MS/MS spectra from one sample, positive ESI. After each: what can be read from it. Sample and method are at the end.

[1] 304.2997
strong (>30%): 91.054 [C7H7+] 304.300 [C21H38N+ precursor]
medium (5-30%): 58.066 [C3H8N+] 113.060 212.238 [C14H30N+ (loss of C7H8)]
weak (<5%): 57.070 [C4H9+] 71.086 90.977 107.086 114.063 117.070 129.070 180.102 245.116 264.127 275.128
Identity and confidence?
[M]+ of C21H38N: Benzododecinium, CCCCCCCCCCCC[N+](C)(C)Cc1ccccc1, or an isomer much like it. Class: Benzene and substituted derivatives. Confidence 0.97. It comes off at 5.2 min.
Candidates for C21H38N [M]+, with the chance of each: 97% Benzododecinium, CCCCCCCCCCCC[N+](C)(C)Cc1ccccc1; 3% other

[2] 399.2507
strong (>30%): 57.070 [C4H9+] 83.086 [C6H11+] 101.096 [C6H13O+] 199.073 [C6H16O5P+] 299.161 [C12H28O6P+ (loss of C6H12O)]
medium (5-30%): 55.055 [C4H7+] 59.050 [C3H7O+] 98.984 [H4O4P+] 99.044 [C5H7O2+] 125.000 [C2H6O4P+] 143.011 [C2H8O5P+] 399.251 [C18H40O7P+ precursor]
weak (<5%): 71.086 89.060 184.074 243.100 [C8H20O6P+ (loss of C10H20O)] 380.318 381.314
Annotation?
Best structure, with high confidence: Tri(butoxyethyl)phosphate, CCCCOCCOP(=O)(OCCOCCCC)OCCOCCCC (C18H39O7P, [M+H]+). Class: Organic phosphoric acids and derivatives. Confidence 0.97. It comes off at 5.3 min.
Candidates for C18H39O7P [M+H]+, with the chance of each: 97% Tri(butoxyethyl)phosphate, CCCCOCCOP(=O)(OCCOCCCC)OCCOCCCC; 3% other

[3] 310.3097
strong (>30%): 69.070 [C5H9+] 83.086 [C6H11+] 310.310 [C20H40NO+ precursor]
medium (5-30%): 55.055 [C4H7+] 57.070 [C4H9+] 60.045 [C2H6NO+] 71.086 [C5H11+] 81.070 [C6H9+] 85.029 85.101 [C6H13+] 95.086 [C7H11+] 97.101 [C7H13+] 105.034 109.101 [C8H13+] 111.117 [C8H15+ (loss of C12H25NO)] 125.133 [C9H17+ (loss of C11H23NO)] 268.300 [C18H38N+ (loss of C2H2O)]
weak (<5%): 67.055 [C5H7+] 105.070 [C8H9+] 107.086 [C8H11+] 121.101 [C9H13+ (loss of C11H27NO)] 293.210
Best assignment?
Ion formula C20H40NO+; adduct and structure open. Confidence 1.00. It comes off at 5.2 min.
Candidates for C20H39NO [M+H]+, with the chance of each: 30% N-[(Z)-octadec-9-enyl]acetamide, CCCCCCCCC=CCCCCCCCCNC(C)=O; 70% other

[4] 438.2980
strong (>30%): 266.284 [C18H36N+ (loss of C3H9O6P)] 284.294 [C18H38NO+ (loss of C3H7O5P)] 438.296 [C21H45NO6P+ precursor]
medium (5-30%): 84.081 [C5H10N+] 155.010 [C3H8O5P+] 420.289 [C21H43NO5P+ (loss of H2O)]
weak (<5%): 57.070 83.086 [C6H11+] 348.705 367.414
Best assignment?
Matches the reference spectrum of LPE O-16:1: C21H44NO6P, ion [M+H]+. Class: ether lysophosphatidylethanolamine. It comes off at 5.2 min.

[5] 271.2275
strong (>30%): 57.070 [C4H9+] 69.070 [C5H9+] 71.050 [C4H7O+] 71.086 [C5H11+] 81.070 [C6H9+ (loss of C10H22O3)] 83.086 [C6H11+ (loss of C10H20O3)] 85.065 [C5H9O+ (loss of C11H22O2)] 95.086 [C7H11+ (loss of C9H20O3)] 97.101 [C7H13+ (loss of C9H18O3)] 109.101 [C8H13+ (loss of C8H18O3)] 111.117 [C8H15+ (loss of C8H16O3)] 123.117 [C9H15+ (loss of C7H16O3)] 135.117 [C10H15+ (loss of C6H16O3)] 209.097 217.196 [C16H25+ (loss of 3 H2O)] 271.229 [C16H31O3+ precursor]
medium (5-30%): 55.055 [C4H7+] 67.055 [C5H7+] 121.101 [C9H13+ (loss of C7H18O3)] 130.050 147.117 [C11H15+ (loss of C5H16O3)] 235.206 [C16H27O+ (loss of 2 H2O)]
Annotation?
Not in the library, but it fragments like FA 18:2;O offset by -26.0157 = -C2H2. (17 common, 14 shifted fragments) Ion C16H31O3+, neutral C16H30O3. Likely change: C2H2 fewer. The formula is firmer than the structure. It comes off at 5.2 min.

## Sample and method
Organism: Homo sapiens
MS platform: Q Exactive
Clinical group: healthy
Method: C18 positive ESI, Q Exactive
Material: urine
Extract: methanol
Project: Amerindians UrbanizationGradient
Repository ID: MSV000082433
